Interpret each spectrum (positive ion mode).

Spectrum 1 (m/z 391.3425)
major: 89.0599. moderate: 85.1014 [C6H13+] / 133.0860 / 195.1229 [C8H19O5+]. minor: 83.0857 / 97.1014 / 107.0704 [C4H11O3+] / 151.0968 [C6H15O4+] / 177.1124 / 391.3429 [precursor].
Result: The ion is C22H47O5+. Likely class: Organooxygen compounds. (p = 1.00). RT = 11.4 min

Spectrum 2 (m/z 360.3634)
major: 119.0856 [C9H11+] / 360.3629 [precursor]. moderate: 240.2689 [C16H34N+]. minor: 91.0543 [C7H7+] / 242.2850.
Result: The ion is C25H46N+. Likely class: Benzene and substituted derivatives. (p = 1.00). RT = 11.5 min

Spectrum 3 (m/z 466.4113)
major: 89.0599. moderate: 85.1014 [C6H13+] / 131.1068 [C7H15O2+] / 257.2477 / 315.2899. minor: 83.0856 / 87.0442 [C4H7O2+] / 87.0807 [C5H11O+] / 97.1013 [C7H13+] / 99.1171 [C7H15+] / 103.0755 [C5H11O2+] / 107.0704 / 107.0856 / 111.1170 [C8H15+] / 113.1326 / 117.0912 / 133.0858 / 147.1017 [C7H15O3+] / 149.0965 / 167.1072 / 169.1949 / 203.0830 / 271.2634 / 449.3853 [C25H53O6+ loss of NH3].
Result: C25H56NO6+; most likely C25H52O6 as [M+NH4]+. No structure assigned. Likely class: Organooxygen compounds. (p = 0.95). RT = 11.5 min.
Candidates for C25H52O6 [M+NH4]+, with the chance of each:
CCCCCCCCCCCCOCCOCCOCC(C)OCC(C)OCC(C)O (in silico), p=11%
CCCCCCCCCCCCOCC(C)OCC(C)OCC(C)OCCOCCO, p=6%
none of these, p=83%

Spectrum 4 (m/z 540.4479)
major: 85.1014 [C6H13+] / 89.0598 / 103.0755 [C5H11O2+]. moderate: 87.0443 [C4H7O2+] / 117.0910 [C6H13O2+] / 131.1070 [C7H15O2+] / 147.1015 [C7H15O3+] / 159.0572 / 175.0753 [C11H11O2+] / 185.1904 [C12H25O+] / 229.2167 [C14H29O2+] / 273.2425 [C16H33O3+] / 287.2576 [C17H35O3+]. minor: 81.0702 [C6H9+] / 83.0858 [C6H11+] / 85.0654 / 87.0806 [C5H11O+] / 93.0700 [C7H9+] / 95.0856 [C7H11+] / 97.0651 [C6H9O+] / 99.1170 [C7H15+] / 101.0601 [C5H9O2+] / 105.0699 [C8H9+] / 109.1016 [C8H13+] / 111.1171 [C8H15+] / 115.0750 / 123.0808 [C8H11O+] / 133.0862 / 141.1639 [C10H21+] / 163.1332 [C8H19O3+] / 171.1379 [C10H19O2+] / 189.0913 [C12H13O2+] / 219.0787 / 243.2323 [C15H31O2+] / 349.2969 / 540.4485 [precursor].
Result: C28H62NO8+; most likely C28H58O8 as [M+NH4]+. No structure assigned. Likely class: Organooxygen compounds. (p = 0.91). RT = 11.5 min

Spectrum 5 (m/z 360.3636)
major: 119.0857 [C9H11+] / 360.3629 [precursor]. moderate: 240.2688 [C16H34N+]. minor: 91.0543 [C7H7+] / 242.2844.
Result: The ion is C25H46N+. Likely class: Benzene and substituted derivatives. (p = 1.00). RT = 11.5 min

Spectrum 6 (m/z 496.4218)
major: 89.0599 / 103.0755 [C5H11O2+]. moderate: 85.1014 [C6H13+] / 87.0443 [C4H7O2+] / 87.0807 [C5H11O+] / 101.0599 [C5H9O2+] / 117.0914 [C6H13O2+] / 131.1066 [C7H15O2+] / 161.1174 [C8H17O3+] / 175.0754 / 229.2166 [C14H29O2+] / 243.2322 [C15H31O2+] / 436.3215. minor: 83.0859 [C6H11+] / 93.0701 / 95.0856 / 97.1016 / 99.1170 [C7H15+] / 107.0862 / 109.1013 / 119.0702 / 133.0853 / 133.1013 / 141.1638 [C10H21+] / 147.1016 [C7H15O3+] / 161.0603 / 161.0959 / 163.1332 [C8H19O3+] / 177.1127 / 185.1903 [C12H25O+] / 189.0681 / 189.0909 / 216.1025 / 287.2586 / 305.2679 / 496.4185 [precursor].
Result: C26H58NO7+; most likely C26H54O7 as [M+NH4]+. No structure assigned. Likely class: Organooxygen compounds. (p = 0.96). RT = 11.6 min

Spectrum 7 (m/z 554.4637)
major: 89.0599 / 133.0860. moderate: 85.1014 [C6H13+] / 177.1123 / 537.4373 [C29H61O8+ loss of NH3]. minor: 81.0703 / 83.0859 [C6H11+] / 85.0653 / 87.0442 [C4H7O2+] / 93.0703 / 95.0855 / 97.0649 / 97.1013 [C7H13+] / 99.1168 / 105.0699 / 107.0855 / 109.0652 / 109.1012 / 111.0805 / 111.1167 [C8H15+] / 115.0754 / 117.0912 [C6H13O2+] / 153.0910 / 189.0674 / 189.0919 / 221.1389 / 225.0432 / 233.1910 [C16H25O+] / 299.2949 [C19H39O2+] / 327.2018 [C14H31O8+] / 343.3205 / 371.0632 / 418.9948 / 474.3509 / 489.0592 / 547.9908.
Result: C29H64NO8+; most likely C29H60O8 as [M+NH4]+. No structure assigned. Likely class: Organooxygen compounds. (p = 0.96). RT = 11.6 min.
Candidates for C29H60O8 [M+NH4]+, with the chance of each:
CCCCCCCCCCCCCCCOCCOCCOCCOCCOCCOCCOCCO, p=48%
none of these, p=52%

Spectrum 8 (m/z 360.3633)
major: 119.0857 [C9H11+] / 360.3628 [precursor]. moderate: 240.2687 [C16H34N+]. minor: 91.0544 [C7H7+] / 242.2848.
Result: The ion is C25H46N+. Likely class: Benzene and substituted derivatives. (p = 1.00). RT = 11.7 min

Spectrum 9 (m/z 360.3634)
major: 119.0857 [C9H11+] / 360.3628 [precursor]. moderate: 240.2691 [C16H34N+]. minor: 91.0544 [C7H7+] / 242.2838.
Result: The ion is C25H46N+. Likely class: Benzene and substituted derivatives. (p = 1.00). RT = 11.8 min

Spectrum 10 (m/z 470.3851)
major: 163.1118 [C11H15O+]. moderate: 85.1014 [C6H13+] / 89.0598 / 107.0493 [C7H7O+] / 133.1012 [C10H13+] / 135.0806 [C9H11O+] / 149.0963 [C10H13O+] / 285.2416 [C17H33O3+]. minor: 81.0702 [C6H9+] / 83.0859 / 87.0441 / 87.0806 / 91.0542 / 93.0701 [C7H9+] / 95.0855 [C7H11+] / 97.1014 / 105.0697 / 107.0854 [C8H11+] / 109.1013 [C8H13+] / 111.1169 [C8H15+] / 112.0759 [C6H10NO+] / 119.0852 / 121.1010 / 123.0803 / 123.1167 / 123.8634 / 125.0961 / 151.1120 [C10H15O+] / 189.1291 / 193.0862 / 193.1227 [C12H17O2+] / 207.1388 / 237.1856 [C15H25O2+] / 243.2315 [C15H31O2+] / 278.6920 / 291.2310.
Result: Tentative composition C27H52NO5+. (p = 0.57). RT = 11.8 min

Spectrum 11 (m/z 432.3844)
major: 93.0700 [C7H9+] / 133.1013 [C10H13+] / 151.1119 [C10H15O+] / 168.1385 [C10H18NO+]. moderate: 81.0701 [C6H9+] / 98.0966 [C6H12N+] / 107.0857 [C8H11+] / 108.0810 [C7H10N+] / 109.1013 [C8H13+] / 110.0965 [C7H12N+] / 150.1280 [C10H16N+] / 155.1069 [C9H15O2+] / 282.2788 [C18H36NO+] / 432.3860 [precursor]. minor: 83.0858 [C6H11+] / 85.1014 / 91.0543 [C7H7+] / 95.0492 [C6H7O+] / 95.0858 [C7H11+] / 97.0648 / 97.1012 [C7H13+] / 105.0701 [C8H9+] / 111.0806 [C7H11O+] / 111.1171 / 115.0753 / 121.1011 [C9H13+] / 123.1169 [C9H15+] / 125.0965 [C8H13O+] / 135.1174 / 137.0962 / 168.1025 [C9H14NO2+] / 169.1228 [C10H17O2+] / 247.2431 / 265.2534 / 294.2794 / 414.3719.
Result: The ion is C28H50NO2+. (p = 0.95). RT = 11.9 min

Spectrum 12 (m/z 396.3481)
major: 133.1012 [C10H13+]. moderate: 89.0599. minor: 85.1017 / 90.9932 / 97.1010 / 105.0700 [C8H9+] / 107.0708 [C4H11O3+] / 119.0852 [C9H11+] / 121.1162 / 176.7966 / 247.2276 / 339.6807 / 342.1560.
Result: Tentative composition C24H46NO3+. (p = 0.79). RT = 12.0 min

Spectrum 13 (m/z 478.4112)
major: 196.1697 [C12H22NO+] / 214.1804 [C12H24NO2+] / 311.2949. moderate: 85.1014 [C6H13+] / 89.0599 / 143.1069 [C8H15O2+] / 460.4136. minor: 81.0701 [C6H9+] / 83.0858 [C6H11+] / 93.0702 / 95.0858 [C7H11+] / 97.1012 / 103.0753 / 109.1013 [C8H13+] / 113.0960 / 121.1014 / 129.0910 [C7H13O2+] / 133.1015 / 149.1324 / 157.1226 / 161.1327 / 178.1598 / 243.2324.
Result: The ion is C26H56NO6+. Likely class: Fatty Acyls. (p = 0.98). RT = 12.0 min

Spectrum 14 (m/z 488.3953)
major: 153.0912 [C9H13O2+] / 211.1330 [C12H19O3+]. moderate: 93.0700 [C7H9+] / 109.1014 [C8H13+] / 111.0806 [C7H11O+] / 137.1326 [C10H17+] / 151.1120 [C10H15O+] / 193.1225 [C12H17O2+]. minor: 81.0701 [C6H9+] / 83.0858 [C6H11+] / 85.1015 [C6H13+] / 95.0857 [C7H11+] / 97.0651 [C6H9O+] / 97.1013 [C7H13+] / 99.0805 / 107.0858 [C8H11+] / 109.0652 [C7H9O+] / 115.0752 [C6H11O2+] / 117.0904 / 123.0805 [C8H11O+] / 123.1169 [C9H15+] / 125.0963 [C8H13O+] / 133.1011 [C10H13+] / 135.0809 [C9H11O+] / 137.0960 / 147.1172 [C11H15+] / 153.1271 / 155.1066 / 167.1065 [C10H15O2+] / 175.1119 [C12H15O+] / 189.1267 / 193.1441 / 207.1389 [C13H19O2+] / 245.2262 [C18H29+] / 264.8503 / 316.6712.
Result: The ion is C27H54NO6+. (p = 0.95). RT = 12.0 min

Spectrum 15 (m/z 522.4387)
major: 85.1014 [C6H13+] / 89.0599. moderate: 83.0858 [C6H11+] / 87.0442 [C4H7O2+] / 87.0808 [C5H11O+] / 95.0858 [C7H11+] / 99.1170 [C7H15+] / 101.0597 [C5H9O2+] / 103.0754 [C5H11O2+] / 117.0912 [C6H13O2+] / 131.1069 [C7H15O2+] / 161.1176 [C8H17O3+] / 171.1382 [C10H19O2+] / 177.1128 / 210.1856 [C13H24NO+] / 229.2165 [C14H29O2+] / 243.2318 [C15H31O2+] / 287.2575 [C17H35O3+]. minor: 81.0703 [C6H9+] / 85.0651 [C5H9O+] / 91.9057 / 97.1015 [C7H13+] / 105.0698 [C8H9+] / 107.0855 [C8H11+] / 109.1014 [C8H13+] / 111.1172 [C8H15+] / 127.1119 [C8H15O+] / 133.1014 [C10H13+] / 141.1638 [C10H21+] / 145.0859 [C7H13O3+] / 147.1014 [C7H15O3+] / 151.1480 [C11H19+] / 157.1010 [C12H13+] / 199.1677 / 319.2989 / 338.3080.
Result: The ion is C28H60NO7+. (p = 0.91). RT = 12.1 min

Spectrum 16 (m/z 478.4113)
major: 99.1170 [C7H15+] / 127.1119 [C8H15O+] / 187.1329 [C10H19O3+] / 299.2584. moderate: 85.1014 [C6H13+] / 89.0598 / 145.1223 [C8H17O2+] / 171.1381 [C10H19O2+] / 331.2491. minor: 83.0859 [C6H11+] / 95.0859 [C7H11+] / 101.0599 [C5H9O2+] / 101.0961 [C6H13O+] / 103.0752 [C5H11O2+] / 107.0858 / 115.0756 [C6H11O2+] / 131.0706 / 131.1066 [C7H15O2+] / 157.1014 [C12H13+] / 261.2932 / 283.9715 / 313.2761 / 386.3045.
Result: C26H56NO6+; most likely C26H52O6 as [M+NH4]+. No structure assigned. (p = 0.90). RT = 12.2 min

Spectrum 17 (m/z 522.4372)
major: 201.1486 [C11H21O3+]. moderate: 85.1014 [C6H13+] / 89.0598 / 99.1169 [C7H15+] / 171.1380 [C10H19O2+]. minor: 79.9102 / 81.0703 / 83.0859 [C6H11+] / 87.0445 [C4H7O2+] / 87.0807 [C5H11O+] / 95.0855 / 97.1017 / 103.0758 / 104.1199 / 106.9674 / 125.0963 / 127.1120 [C8H15O+] / 131.1065 [C7H15O2+] / 141.1632 [C10H21+] / 144.1396 / 159.1391 [C9H19O2+] / 172.0596 / 232.0982 / 243.2309 / 287.2589 [C17H35O3+] / 495.0769.
Result: C28H60NO7+; most likely C28H56O7 as [M+NH4]+. No structure assigned. Likely class: Fatty Acyls. (p = 0.96). RT = 12.3 min

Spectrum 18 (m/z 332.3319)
major: 332.3314 [precursor]. moderate: 91.0543 [C7H7+] / 119.0856 [C9H11+] / 240.2687 [C16H34N+ loss of C7H8]. minor: 103.1080 / 212.2373 [C14H30N+] / 320.1844.
Result: Tentative composition C23H42N+. (p = 0.79). RT = 12.3 min

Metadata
Source given for the study: environmental samples
Instrument: Q Exactive
Preparation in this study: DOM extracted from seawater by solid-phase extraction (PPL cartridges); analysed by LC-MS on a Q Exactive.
Extract: solid-phase extraction (PPL)
Material: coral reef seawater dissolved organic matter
Setting: coral reef
Method: Q Exactive LC-MS
Project: DOM - Curacao Coral Reef
Keywords: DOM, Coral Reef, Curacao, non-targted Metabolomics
